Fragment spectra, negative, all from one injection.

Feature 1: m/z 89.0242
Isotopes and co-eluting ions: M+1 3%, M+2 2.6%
strong (>30%): 89.0242 [precursor]
weak (<5%): 50.0764 71.0137 [C3H3O2- (loss of H2O)]
Annotation: Ion C3H5O3-, likely [M-H]- of C3H6O3; structure open. Observed at 0.1 min. CE 77.
Chance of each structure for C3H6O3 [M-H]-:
  Dihydroxyacetone, O=C(CO)CO: 0.16
  Lactic acid, CC(O)C(=O)O: 0.12
  none of these: 0.72

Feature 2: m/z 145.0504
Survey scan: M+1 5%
strong (>30%): 101.0605 [C5H9O2- (loss of CO2)]
medium (5-30%): 82.9539 99.9256 102.0639 145.0504 [precursor]
weak (<5%): 83.0499 [C5H7O- (loss of CH2O3)]
Annotation: Composition C6H9O4-; not identified further. Observed at 0.3 min. CE 77.

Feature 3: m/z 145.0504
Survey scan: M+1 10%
strong (>30%): 99.9256 101.0605 [C5H9O2- (loss of CO2)]
medium (5-30%): 56.9955 82.9541 83.0501 [C5H7O- (loss of CH2O3)] 102.0641 145.0504 [precursor]
weak (<5%): 61.9880 100.9255
Annotation: Composition C6H9O4-; not identified further. Observed at 0.7 min. CE 77.

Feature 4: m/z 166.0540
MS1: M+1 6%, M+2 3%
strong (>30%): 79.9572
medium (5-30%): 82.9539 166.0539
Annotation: Formula only (level 4): C5H13NO3S, [M-H]-. Observed at 1.5 min. CE 77.

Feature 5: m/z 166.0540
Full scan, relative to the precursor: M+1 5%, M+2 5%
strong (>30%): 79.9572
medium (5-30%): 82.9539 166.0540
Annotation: Formula C5H13NO3S ([M-H]-), rings plus double bonds: 0. No structure assigned. Observed at 1.8 min. CE 77.

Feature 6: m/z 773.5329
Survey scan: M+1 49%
strong (>30%): 78.9588 [O3P-] 281.2481 [C18H33O2-]
medium (5-30%): 152.9957 [C3H6O5P-] 282.2519
weak (<5%): 92.0643
Annotation: phosphatidylglycerol (or its isomer BMP); PG 18:1_18:1; C42H79O10P; [M-H]-. Observed at 3.0 min. CE 77.

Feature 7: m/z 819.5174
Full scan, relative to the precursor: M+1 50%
strong (>30%): 78.9588 [O3P-] 281.2481 [C18H33O2-]
medium (5-30%): 92.0699 152.9959 [C3H6O5P-] 282.2517
weak (<5%): 59.0135 [C2H3O2-]
Annotation: Ion C46H76O10P-, likely [M-H]- of C46H77O10P; structure open. Class: Glycerophospholipids. Observed at 3.0 min. CE 77.

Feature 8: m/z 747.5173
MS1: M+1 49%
strong (>30%): 78.9589 [O3P-] 255.2325 [C16H31O2-] 281.2481 [C18H33O2-]
medium (5-30%): 152.9954 [C3H6O5P-] 253.2173 [C16H29O2-] 256.2353 282.2509
weak (<5%): 254.2193
Annotation: Lipid: PG 16:0_18:1 (C40H77O10P, [M-H]-). Observed at 3.0 min. CE 77.

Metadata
MS platform: Thermo Q Exactive Orbitrap
Run type: pooled QC
Method: MS/MS negative mode
Run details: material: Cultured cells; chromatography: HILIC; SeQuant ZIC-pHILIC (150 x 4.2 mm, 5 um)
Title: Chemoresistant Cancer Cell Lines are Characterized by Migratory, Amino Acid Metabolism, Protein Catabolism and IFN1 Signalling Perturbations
